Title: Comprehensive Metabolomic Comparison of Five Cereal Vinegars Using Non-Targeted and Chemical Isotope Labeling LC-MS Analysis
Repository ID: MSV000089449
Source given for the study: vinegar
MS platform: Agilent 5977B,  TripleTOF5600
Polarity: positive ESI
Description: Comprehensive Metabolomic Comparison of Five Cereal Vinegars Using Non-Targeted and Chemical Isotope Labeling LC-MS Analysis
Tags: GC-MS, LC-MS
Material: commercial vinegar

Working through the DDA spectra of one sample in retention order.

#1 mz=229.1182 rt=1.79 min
94.066; 0.257 = C6H8N+ / 109.076; 0.453 = C6H9N2+
121.076; 0.224 = C7H9N2+ / 122.084; 0.563 = C7H10N2+•
137.071; 0.757 = C7H9N2O+ / 138.078; 1.000 = C7H10N2O+•
139.086; 0.443 = C7H11N2O+ / 151.086; 0.867 = C8H11N2O+
193.097; 0.275 = C10H13N2O2+ / 229.118; 0.598 = precursor
What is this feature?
The ion is C10H17N2O4+. Class: Diazines. Confidence 0.96.

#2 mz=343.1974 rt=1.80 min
70.067; 0.397 / 72.083; 0.372
116.071; 0.758 = C5H10NO2+ / 127.087; 0.068 = C6H11N2O+
143.118; 0.181 = C7H15N2O+ / 171.114; 0.171 = C8H15N2O2+
173.092; 1.000 = C7H13N2O3+ / 228.135; 0.065 = C10H18N3O3+
244.128; 0.172 = C10H18N3O4+ / 254.116; 0.072
What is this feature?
Likely formula C15H26N4O5 ([M+H]+, ion C15H27N4O5+). Class: Polypeptides. Confidence 0.91.

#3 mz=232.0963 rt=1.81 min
65.040; 0.349 / 91.055; 1.000 = C7H7+
96.044; 0.379 = C5H6NO+ / 119.049; 0.340 = C8H7O+
137.059; 0.791 = C8H9O2+ / 141.009; 0.141
156.084; 0.095 / 186.093; 0.190 = C12H12NO+
214.064; 0.247 = C13H10O3+• / 232.098; 0.303 = precursor
What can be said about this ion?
The ion is C13H14NO3+. Confidence 0.99.

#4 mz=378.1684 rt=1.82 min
72.082; 0.681 / 86.097; 0.383 = C5H12N+
155.118; 1.000 = C8H15N2O+ / 166.054; 0.942 = C5H12NO3S+
203.119; 0.761 = C12H15N2O+ / 217.122; 0.408 = C14H17O2+
231.114; 0.370 / 279.098; 0.439
294.153; 0.332 / 342.178; 0.323
Best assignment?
Likely formula C15H27N3O6S ([M+H]+, ion C15H28N3O6S+). Confidence 0.93.
Structure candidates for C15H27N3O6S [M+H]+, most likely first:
- Val-Met-Glu, CSCCC(NC(=O)C(N)C(C)C)C(=O)NC(CCC(=O)O)C(=O)O, p=0.10
- Met-Val-Glu, CSCCC(N)C(=O)NC(C(=O)NC(CCC(=O)O)C(=O)O)C(C)C, p=0.03
- none of these, p=0.87

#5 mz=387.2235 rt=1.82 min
70.067; 0.516 / 86.097; 0.196 = C5H12N+
142.122; 0.100 = C8H16NO+ / 173.093; 1.000 = C7H13N2O3+
181.104; 0.046 / 187.107; 0.176 = C8H15N2O3+
187.144; 0.106 = C9H19N2O2+ / 215.136; 0.067
274.137; 0.075 / 369.202; 0.058
Which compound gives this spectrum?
Likely formula C17H30N4O6 ([M+H]+, ion C17H31N4O6+). Confidence 0.96.

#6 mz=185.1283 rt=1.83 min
55.056; 0.065 / 68.052; 0.077
70.068; 0.036 / 85.076; 0.155 = C4H9N2+
86.097; 0.031 / 98.095; 0.034
109.078; 0.028 / 122.092; 0.034
139.122; 1.000 = C8H15N2+ / 185.127; 0.240 = precursor
Identity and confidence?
Likely formula C9H16N2O2 ([M+H]+, ion C9H17N2O2+). Class: Carboxylic acids and derivatives. Confidence 0.98.
Structure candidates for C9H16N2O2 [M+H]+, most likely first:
- 2-(3-cyanopropylamino)-3-methylbutanoic acid, CC(C)C(NCCCC#N)C(=O)O, p=0.46
- none of these, p=0.54

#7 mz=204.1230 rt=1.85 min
55.060; 0.078 / 56.052; 0.597
69.074; 0.117 / 70.067; 0.258
86.096; 0.070 = C5H12N+ / 96.044; 0.054 = C5H6NO+
102.055; 0.125 = C4H8NO2+ / 112.112; 0.732 = C7H14N+
144.069; 0.091 / 158.117; 1.000 = C8H16NO2+
Annotation?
The ion is C9H18NO4+. Class: Carboxylic acids and derivatives. Confidence 1.00.

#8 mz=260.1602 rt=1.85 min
77.040; 0.427 / 86.098; 0.703
91.054; 0.206 = C7H7+ / 95.049; 0.623 = C6H7O+
96.046; 0.871 = C5H6NO+ / 119.050; 0.514 = C8H7O+
123.045; 1.000 = C7H7O2+ / 147.045; 0.391
157.133; 0.276 = C8H17N2O+ / 165.055; 0.244
Best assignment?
Likely formula C11H21N3O4 ([M+H]+, ion C11H22N3O4+). Confidence 0.97.

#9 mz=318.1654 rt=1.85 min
72.083; 0.213 / 84.046; 0.058
86.098; 1.000 = C5H12N+ / 143.117; 0.160 = C7H15N2O+
157.132; 0.506 = C8H17N2O+ / 185.131; 0.083
185.164; 0.307 = C10H21N2O+ / 213.160; 0.087 = C11H21N2O2+
253.119; 0.063 = C12H17N2O4+ / 301.121; 0.057
Annotation?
Likely formula C13H23N3O6 ([M+H]+, ion C13H24N3O6+). Confidence 0.95.

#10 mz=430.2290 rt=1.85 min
84.046; 0.332 / 101.072; 0.383 = C4H9N2O+
116.071; 0.255 = C5H10NO2+ / 159.112; 1.000 = C7H15N2O2+
187.108; 0.411 = C8H15N2O3+ / 196.060; 0.262
226.117; 0.753 = C10H16N3O3+ / 227.101; 0.583
315.165; 0.542 = C13H23N4O5+ / 430.226; 0.437 = precursor
Which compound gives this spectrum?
Likely formula C18H31N5O7 ([M+H]+, ion C18H32N5O7+). Class: Carboxylic acids and derivatives. Confidence 0.97.

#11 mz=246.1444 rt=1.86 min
69.070; 0.162 = C5H9+ / 70.067; 0.098
75.057; 0.167 / 86.098; 1.000 = C5H12N+
103.054; 0.048 = C8H7+ / 120.080; 0.114 = C8H10N+
128.069; 0.053 / 143.117; 0.781 = C7H15N2O+
158.056; 0.048 = C5H8N3O3+ / 200.124; 0.069
What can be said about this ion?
Likely formula C10H19N3O4 ([M+H]+, ion C10H20N3O4+). Class: Carboxylic acids and derivatives. Confidence 1.00.
Structure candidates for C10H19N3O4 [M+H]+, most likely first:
- Gly-Ile-Gly, CCC(C)C(NC(=O)CN)C(=O)NCC(=O)O, p=0.42
- none of these, p=0.58

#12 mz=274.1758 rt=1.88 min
69.071; 0.132 = C5H9+ / 70.065; 0.096 = C4H8N+
72.083; 0.056 / 86.098; 1.000 = C5H12N+
120.079; 0.072 / 157.132; 0.394 = C8H17N2O+
161.093; 0.078 = C6H13N2O3+ / 185.130; 0.094 = C9H17N2O2+
201.050; 0.099 / 203.115; 0.065
Annotation?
Likely formula C12H23N3O4 ([M+H]+, ion C12H24N3O4+). Class: Polypeptides. Confidence 0.94.
Structure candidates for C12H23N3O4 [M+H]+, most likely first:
- Ile-Ala-Ala, CCC(C)C(N)C(=O)NC(C)C(=O)NC(C)C(=O)O, p=0.15
- Leu-Ala-Ala, CC(C)CC(N)C(=O)NC(C)C(=O)NC(C)C(=O)O, p=0.11
- none of these, p=0.74

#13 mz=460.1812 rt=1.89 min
86.098; 0.137 / 120.080; 0.464 = C8H10N+
166.085; 0.364 / 192.103; 0.115 = C11H14NO2+
234.109; 0.182 / 246.113; 0.190 = C14H16NO3+
264.122; 0.153 = C14H18NO4+ / 292.121; 0.446
310.127; 1.000 = C15H20NO6+ / 442.173; 0.378 = C20H28NO10+
Which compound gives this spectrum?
Likely formula C20H29NO11 ([M+H]+, ion C20H30NO11+). Confidence 0.97.
Structure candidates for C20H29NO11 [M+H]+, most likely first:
- O=C(O)C(Cc1ccccc1)NCC1(O)OCC(O)C(OC2OCC(O)C(O)C2O)C1O (in silico), p=0.12
- none of these, p=0.88

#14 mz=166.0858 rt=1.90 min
51.027; 0.211 / 65.042; 0.130
77.040; 0.788 / 79.056; 0.621
91.055; 0.833 = C7H7+ benzyl/tropylium / 93.071; 0.263 = C7H9+ (piece *Cc1ccccc1)
102.048; 0.186 = C8H6+• / 103.055; 1.000 = C8H7+
118.066; 0.211 = C8H8N+ / 120.081; 0.524 = C8H10N+ phenylalanine immonium
What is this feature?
[M+H]+ of Phenylalanine (C9H11NO2); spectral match. NC(Cc1ccccc1)C(=O)O. Belongs to Organic acids and derivatives > Carboxylic acids and derivatives. Possibly an in-source product of 13.

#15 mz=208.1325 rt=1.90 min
77.040; 0.889 / 91.055; 0.516 = C7H7+
93.071; 0.222 = C7H9+ / 103.055; 0.481 = C8H7+
121.065; 1.000 = C8H9O+ / 127.054; 0.361 = C10H7+
133.055; 0.209 / 145.065; 0.270 = C10H9O+
148.075; 0.236 = C9H10NO+ / 162.092; 0.369 = C10H12NO+
Best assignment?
The ion is C12H18NO2+. Confidence 1.00.

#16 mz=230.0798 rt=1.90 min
140.051; 0.099 / 141.058; 0.207 = C10H7N+•
169.053; 0.121 = C11H7NO+• / 170.063; 0.097
186.056; 0.271 = C11H8NO2+ / 187.062; 0.071
212.070; 0.060 = C13H10NO2+ / 214.051; 0.098 = C12H8NO3+
215.059; 0.892 = C12H9NO3+• / 230.083; 1.000 = precursor
Identity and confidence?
Likely formula C13H11NO3 ([M+H]+, ion C13H12NO3+). Confidence 0.85.

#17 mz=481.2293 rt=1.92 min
72.082; 0.054 / 106.050; 0.222 = C3H8NO3+
116.072; 0.059 = C5H10NO2+ / 120.081; 0.962 = C8H10N+
149.060; 0.053 = C9H9O2+ / 166.085; 1.000 = C9H12NO2+
183.112; 0.423 = C9H15N2O2+ / 211.106; 0.104 = C10H15N2O3+
298.139; 0.198 = C13H20N3O5+ / 316.149; 0.253 = C13H22N3O6+
Identity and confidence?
Likely formula C22H32N4O8 ([M+H]+, ion C22H33N4O8+). Class: Polypeptides. Confidence 0.93.

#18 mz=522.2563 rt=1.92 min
84.045; 0.106 = C4H6NO+ / 120.080; 0.101 = C8H10N+
130.050; 0.636 = C5H8NO3+ / 147.077; 1.000 = C5H11N2O3+
166.086; 0.102 = C9H12NO2+ / 183.112; 0.416 = C9H15N2O2+
211.108; 0.114 = C10H15N2O3+ / 339.166; 0.110 = C15H23N4O5+
357.177; 0.861 = C15H25N4O6+ / 438.226; 0.083
Annotation?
Likely formula C24H35N5O8 ([M+H]+, ion C24H36N5O8+). Class: Carboxylic acids and derivatives. Confidence 0.95.

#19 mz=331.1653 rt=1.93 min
77.040; 0.027 / 79.056; 0.012
91.054; 0.015 / 93.071; 0.021
103.055; 0.119 = C8H7+ / 107.049; 0.018
120.081; 1.000 = C8H10N+ / 131.049; 0.036
149.059; 0.032 / 166.086; 0.468 = C9H12NO2+
Which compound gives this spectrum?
The ion is C18H23N2O4+. Class: Carboxylic acids and derivatives. Confidence 1.00.
Structure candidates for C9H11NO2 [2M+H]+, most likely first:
- Phenylalanine, NC(Cc1ccccc1)C(=O)O, p=0.30
- none of these, p=0.70

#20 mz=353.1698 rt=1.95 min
90.055; 0.036 / 99.045; 0.106
103.054; 0.091 = C8H7+ / 120.081; 1.000 = C8H10N+
131.048; 0.047 / 142.085; 0.024
149.060; 0.036 = C9H9O2+ / 166.087; 0.452 = C9H12NO2+
170.082; 0.083 / 188.091; 0.096 = C8H14NO4+
Which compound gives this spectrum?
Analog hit: Glutamylphenylalanine | NC(CCC(=O)NC(Cc1ccccc1)C(=O)O)C(=O)O | [M+H]+ | delta +58.0419 | +C3H6O. That gives C17H24N2O6 ([M+H]+). The link is tentative.

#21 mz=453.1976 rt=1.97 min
70.066; 0.166 = C4H8N+ / 84.045; 0.191 = C4H6NO+
116.070; 0.493 = C5H10NO2+ / 181.097; 0.345 = C9H13N2O2+
209.092; 0.343 = C10H13N2O3+ / 227.102; 1.000 = C10H15N2O4+
453.202; 0.013 = precursor
Which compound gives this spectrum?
The ion is C20H29N4O8+. Confidence 0.93.

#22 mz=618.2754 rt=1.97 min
70.067; 0.018 / 84.045; 0.019
116.071; 0.093 = C5H10NO2+ / 120.081; 0.173 = C8H10N+
166.086; 0.568 = C9H12NO2+ / 181.096; 0.073
209.092; 0.093 = C10H13N2O3+ / 227.102; 1.000 = C10H15N2O4+
392.183; 0.188 / 453.198; 0.160 = C20H29N4O8+
What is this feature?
Likely formula C29H39N5O10 ([M+H]+, ion C29H40N5O10+). Class: Polypeptides. Confidence 0.95.
Structure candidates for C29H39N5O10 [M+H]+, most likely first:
- NC(CCC(=O)O)C(=O)N1CCCC1C(=O)N1CCCC1C(=O)NC(CCC(=O)O)C(=O)NC(Cc1ccccc1)C(=O)O (in silico), p=0.17
- none of these, p=0.83

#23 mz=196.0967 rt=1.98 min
55.057; 0.052 / 57.036; 0.018
59.052; 0.105 / 68.052; 0.108
73.067; 0.011 / 78.035; 0.063
96.046; 1.000 = C5H6NO+ / 162.057; 0.014
196.097; 0.298 = precursor
Which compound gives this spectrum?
The ion is C10H14NO3+. This ion alone may not settle the call. Confidence 0.91.

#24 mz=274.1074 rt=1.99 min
86.097; 0.109 / 166.061; 0.245 = C9H10O3+•
168.080; 0.092 = C12H10N+ / 180.081; 0.135 = C13H10N+
198.090; 0.185 / 214.084; 0.178
225.076; 0.135 / 242.081; 1.000 = C14H12NO3+
243.089; 0.712 = C14H13NO3+• / 274.108; 0.631 = precursor
What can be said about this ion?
The ion is C15H16NO4+. Confidence 0.96.

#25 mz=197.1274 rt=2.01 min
70.067; 0.057 / 91.055; 0.090 = C7H7+
115.054; 0.072 = C9H7+ / 117.058; 0.105
117.068; 0.076 / 118.065; 0.242 = C8H8N+
119.073; 0.155 = C8H9N+• / 132.080; 0.197 = C9H10N+
134.096; 1.000 = C9H12N+ / 161.106; 0.209
Identity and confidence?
Level 3: related to the [M+H]+ ion of 3-Methyl-L-phenylalanine, Cc1cccc(CC(N)C(=O)O)c1, with +H3N (+17.0265 Da). That gives C10H17N2O2+. The scaffold is a hypothesis.

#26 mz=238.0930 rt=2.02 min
110.037; 0.068 / 119.035; 0.105 = C5H3N4+
120.057; 0.038 / 135.030; 0.246 = C5H3N4O+
146.098; 0.051 / 148.050; 0.078 = C7H6N3O+
164.067; 0.040 / 174.087; 0.077
175.062; 0.448 = C8H7N4O+ / 192.088; 1.000 = C8H10N5O+
What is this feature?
Likely formula C9H11N5O3 ([M+H]+, ion C9H12N5O3+). Class: Imidazopyrimidines. Confidence 0.97.
Structure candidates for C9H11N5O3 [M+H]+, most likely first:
- 2-[(6-oxo-1,7-dihydropurin-2-yl)amino]butanoic acid, CCC(Nc1nc2nc[nH]c2c(=O)[nH]1)C(=O)O, p=0.45
- Sepiapterin, CC(O)C(=O)C1=Nc2c([nH]c(N)nc2=O)NC1, p=0.10
- CC1(O)Nc2nc3nc[nH]c3c(=O)n2C1(C)O, p=0.06
- none of these, p=0.39

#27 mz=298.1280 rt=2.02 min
91.056; 0.182 / 120.082; 0.349 = C8H10N+
130.066; 0.265 = C9H8N+ / 131.058; 0.198
132.081; 0.278 = C9H10N+ / 144.078; 0.198
216.100; 0.204 / 234.113; 1.000 = C13H16NO3+
262.108; 0.463 = C14H16NO4+ / 280.121; 0.423
Identity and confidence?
Likely formula C14H19NO6 ([M+H]+, ion C14H20NO6+). Class: Carboxylic acids and derivatives. Confidence 0.94.
Structure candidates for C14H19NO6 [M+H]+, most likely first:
- O=C(O)C(Cc1ccccc1)NCC1(O)OCC(O)C1O, p=0.24
- O=C(O)C(Cc1ccccc1)NCC(=O)C(O)C(O)CO, p=0.19
- none of these, p=0.57

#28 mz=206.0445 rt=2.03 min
89.041; 0.186 / 104.050; 0.249 = C7H6N+
116.049; 0.216 = C8H6N+ / 132.043; 0.144 = C8H6NO+
144.043; 0.163 / 160.038; 0.241 = C9H6NO2+
162.066; 0.121 / 188.035; 0.293 = C10H6NO3+
188.072; 0.131 / 206.045; 1.000 = precursor
Which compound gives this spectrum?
The ion is C10H8NO4+. Confidence 1.00.

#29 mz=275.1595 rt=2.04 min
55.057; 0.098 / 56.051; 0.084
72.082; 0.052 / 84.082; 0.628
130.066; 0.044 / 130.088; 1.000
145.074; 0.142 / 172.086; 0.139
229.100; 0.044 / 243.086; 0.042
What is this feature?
No annotation.

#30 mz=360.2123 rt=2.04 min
55.057; 0.101 / 69.072; 0.091
70.066; 0.046 / 72.082; 0.541 = C4H10N+
86.097; 1.000 = C5H12N+ / 130.050; 0.055 = C5H8NO3+
148.059; 0.195 / 185.164; 0.999 = C10H21N2O+
213.158; 0.289 = C11H21N2O2+ / 261.142; 0.264
Annotation?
Likely formula C16H29N3O6 ([M+H]+, ion C16H30N3O6+). Class: Polypeptides. Confidence 0.96.
Structure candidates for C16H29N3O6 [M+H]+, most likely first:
- Ile-Val-Glu, CCC(C)C(N)C(=O)NC(C(=O)NC(CCC(=O)O)C(=O)O)C(C)C, p=0.48
- Leu-Val-Glu, CC(C)CC(N)C(=O)NC(C(=O)NC(CCC(=O)O)C(=O)O)C(C)C, p=0.06
- Val-Ile-Glu, CCC(C)C(NC(=O)C(N)C(C)C)C(=O)NC(CCC(=O)O)C(=O)O, p=0.04
- none of these, p=0.42

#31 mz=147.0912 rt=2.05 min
65.040; 0.078 / 77.038; 0.149 = C6H5+ phenyl
78.034; 0.133 = C5H4N+ / 79.042; 0.072
104.049; 0.210 = C7H6N+ / 105.055; 0.065
131.061; 0.467 = C8H7N2+ / 132.067; 0.758 = C8H8N2+•
145.075; 0.164 / 147.091; 1.000 = precursor
Which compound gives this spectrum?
Dimethylbenzimidazole, C9H10N2, [M+H]+, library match (level 2). SMILES Cc1cc2nc[nH]c2cc1C. (Organoheterocyclic compounds > Benzimidazoles)

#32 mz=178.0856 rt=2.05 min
77.041; 0.403 / 90.049; 0.151
91.056; 0.765 / 103.054; 0.328 = C8H7+
105.070; 0.706 = C8H9+ / 115.052; 0.189
117.056; 0.625 / 118.064; 0.175 = C8H8N+
130.064; 0.851 = C9H8N+ / 132.080; 1.000 = C9H10N+
Which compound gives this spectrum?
The ion is C10H12NO2+. May be an in-source fragment. Confidence 1.00.

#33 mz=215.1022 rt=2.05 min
55.058; 0.417 / 72.082; 0.584 = C4H10N+
82.066; 0.278 = C5H8N+ / 85.041; 0.753 = C3H5N2O+
99.091; 0.674 = C5H11N2+ / 116.070; 0.283 = C5H10NO2+
127.086; 1.000 = C6H11N2O+ / 155.080; 0.287
169.071; 0.267 / 197.092; 0.324 = C9H13N2O3+
Which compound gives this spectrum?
Likely formula C9H14N2O4 ([M+H]+, ion C9H15N2O4+). Class: Carboxylic acids and derivatives. Confidence 0.90.

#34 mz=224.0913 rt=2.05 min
77.040; 0.271 / 79.055; 0.267 = C6H7+
91.055; 0.375 = C7H7+ / 103.055; 0.432 = C8H7+
105.070; 0.573 = C8H9+ / 115.054; 0.160 = C9H7+
117.058; 0.550 = C8H7N+• / 130.065; 0.711 = C9H8N+
132.080; 1.000 = C9H10N+ / 178.086; 0.481 = C10H12NO2+
What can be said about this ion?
The ion is C11H14NO4+. Class: Carboxylic acids and derivatives. Confidence 1.00.

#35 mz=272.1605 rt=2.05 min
55.056; 0.163 / 70.067; 0.991
72.082; 0.873 = C4H10N+ / 112.113; 0.075 = C7H14N+
116.071; 1.000 = C5H10NO2+ / 129.103; 0.979 = C6H13N2O+
157.099; 0.095 / 159.076; 0.205 = C6H11N2O3+
212.111; 0.061 / 251.032; 0.067
Identity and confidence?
Likely formula C12H21N3O4 ([M+H]+, ion C12H22N3O4+). Confidence 0.96.
Structure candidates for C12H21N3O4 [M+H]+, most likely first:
- Val-Gly-Pro, CC(C)C(N)C(=O)NCC(=O)N1CCCC1C(=O)O, p=0.08
- Gly-Val-Pro, CC(C)C(NC(=O)CN)C(=O)N1CCCC1C(=O)O, p=0.08
- none of these, p=0.84

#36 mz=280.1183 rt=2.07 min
70.068; 0.338 / 103.054; 0.347 = C8H7+
130.064; 0.447 = C9H8N+ / 131.059; 0.256
132.081; 0.273 = C9H10N+ / 149.022; 0.442
150.028; 0.417 / 156.079; 0.548
234.114; 1.000 = C13H16NO3+ / 262.107; 0.506 = C14H16NO4+
What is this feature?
The ion is C14H18NO5+. Confidence 0.97.

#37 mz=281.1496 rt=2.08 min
72.083; 0.035 / 91.055; 0.506 = C7H7+
103.055; 0.098 = C8H7+ / 119.049; 0.264 = C8H7O+
120.081; 0.409 = C8H10N+ / 121.067; 0.032
136.076; 1.000 = C8H10NO+ / 162.042; 0.084
195.112; 0.080 = C10H15N2O2+ / 235.126; 0.038
What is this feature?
Tyrosyl-Valine, CC(C)C(NC(=O)C(N)Cc1ccc(O)cc1)C(=O)O or a close isomer (C14H20N2O4, [M+H]+). Class: Carboxylic acids and derivatives. Confidence 0.95.
Structure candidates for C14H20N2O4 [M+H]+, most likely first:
- Tyrosyl-Valine, CC(C)C(NC(=O)C(N)Cc1ccc(O)cc1)C(=O)O, p=0.95
- none of these, p=0.05

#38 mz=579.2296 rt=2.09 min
70.065; 0.057 = C4H8N+ / 116.070; 0.284 = C5H10NO2+
132.080; 0.251 = C9H10N+ / 178.086; 1.000 = C10H12NO2+
213.085; 0.083 = C10H11F2N2O+ / 224.092; 0.978
241.081; 0.067 / 259.146; 0.086
276.170; 0.141 / 356.146; 0.264
What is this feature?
Level 4: C32H32F2N2O6 | [M+H]+.
